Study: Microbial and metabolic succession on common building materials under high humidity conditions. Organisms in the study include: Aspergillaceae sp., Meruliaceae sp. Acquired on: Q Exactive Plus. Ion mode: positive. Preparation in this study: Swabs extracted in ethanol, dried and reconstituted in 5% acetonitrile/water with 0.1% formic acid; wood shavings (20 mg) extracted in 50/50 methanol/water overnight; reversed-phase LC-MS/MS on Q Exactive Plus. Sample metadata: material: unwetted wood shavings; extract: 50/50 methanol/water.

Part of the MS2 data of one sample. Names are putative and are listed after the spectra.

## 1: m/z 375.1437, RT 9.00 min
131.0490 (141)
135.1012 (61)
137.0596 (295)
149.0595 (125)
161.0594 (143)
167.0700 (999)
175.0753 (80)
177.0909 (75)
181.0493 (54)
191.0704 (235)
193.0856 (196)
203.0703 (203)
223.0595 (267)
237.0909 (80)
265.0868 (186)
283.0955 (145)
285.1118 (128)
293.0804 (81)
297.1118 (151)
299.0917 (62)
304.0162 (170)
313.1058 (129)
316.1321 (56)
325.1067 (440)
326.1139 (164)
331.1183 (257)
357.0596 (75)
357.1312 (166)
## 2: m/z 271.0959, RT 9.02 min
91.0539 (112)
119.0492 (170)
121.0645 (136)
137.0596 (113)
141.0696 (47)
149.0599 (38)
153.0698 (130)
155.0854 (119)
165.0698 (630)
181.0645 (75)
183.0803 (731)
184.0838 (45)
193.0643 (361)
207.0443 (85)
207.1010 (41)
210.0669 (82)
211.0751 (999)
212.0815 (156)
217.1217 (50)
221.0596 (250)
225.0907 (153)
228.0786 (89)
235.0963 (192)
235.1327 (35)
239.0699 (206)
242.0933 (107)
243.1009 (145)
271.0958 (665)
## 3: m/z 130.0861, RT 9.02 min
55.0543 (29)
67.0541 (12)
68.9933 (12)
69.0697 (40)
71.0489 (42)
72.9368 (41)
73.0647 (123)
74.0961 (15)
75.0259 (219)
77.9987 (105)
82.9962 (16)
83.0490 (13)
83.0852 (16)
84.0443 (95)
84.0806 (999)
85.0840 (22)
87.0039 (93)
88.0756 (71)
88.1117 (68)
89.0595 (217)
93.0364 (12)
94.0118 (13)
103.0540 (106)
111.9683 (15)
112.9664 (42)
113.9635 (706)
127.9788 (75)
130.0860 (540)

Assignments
1 (375.1437): Likely formula C20H22O7 ([M+H]+, ion C20H23O7+).
Peak assignments: 131.0490 C9H7O+; 135.1012 C6H15O3+; 137.0596 C8H9O2+; 149.0595 C9H9O2+; 161.0594 C10H9O2+; 167.0700 C9H11O3+; 175.0753 C11H11O2+; 177.0909 C11H13O2+; 181.0493 C9H9O4+; 191.0704 C11H11O3+; 193.0856 C11H13O3+; 203.0703 C12H11O3+; 223.0595 C11H11O5+; 237.0909 C16H13O2+; 265.0868 C17H13O3+; 283.0955 C17H15O4+ loss of C3H8O3; 285.1118 C17H17O4+ loss of C3H6O3; 293.0804 C18H13O4+ loss of C2H10O3; 297.1118 C18H17O4+ loss of C2H6O3; 299.0917 C17H15O5+ loss of C3H8O2; 313.1058 C18H17O5+ loss of C2H6O2; 325.1067 C19H17O5+ loss of CH6O2; 326.1139 C19H18O5+•; 331.1183 C18H19O6+ loss of C2H4O; 357.1312 C20H21O6+ loss of H2O
2 (271.0959): Composition C16H15O4+; not identified further. (p = 1.00).
Peak assignments: 91.0539 C7H7+; 119.0492 C8H7O+; 121.0645 C8H9O+; 137.0596 C8H9O2+; 141.0696 C11H9+; 153.0698 C12H9+; 155.0854 C12H11+; 165.0698 C13H9+; 181.0645 C13H9O+ loss of C3H6O3; 183.0803 C13H11O+ loss of C3H4O3; 193.0643 C14H9O+ loss of C2H6O3; 211.0751 C14H11O2+ loss of C2H4O2; 221.0596 C15H9O2+ loss of CH6O2; 225.0907 C15H13O2+ loss of CH2O2; 239.0699 C15H11O3+ loss of CH4O; 242.0933 C15H14O3+•; 243.1009 C15H15O3+ loss of CO; 271.0958 C16H15O4+ (precursor)
3 (130.0861): Likely formula C6H11NO2 ([M+H]+, ion C6H12NO2+). (p = 0.97).
Structure candidates for C6H11NO2 [M+H]+, most likely first: Pipecolic acid, O=C(O)C1CCCCN1 0.11; cycloleucine, NC1(C(=O)O)CCCC1 0.04; other 0.85
Peak assignments: 71.0489 C4H7O+ loss of C2H5NO; 73.0647 C4H9O+ loss of C2H3NO; 84.0443 C4H6NO+ loss of C2H6O; 84.0806 C5H10N+ loss of CH2O2; 88.0756 C4H10NO+ loss of C2H2O; 89.0595 C4H9O2+ loss of C2H3N; 130.0860 C6H12NO2+ (precursor)
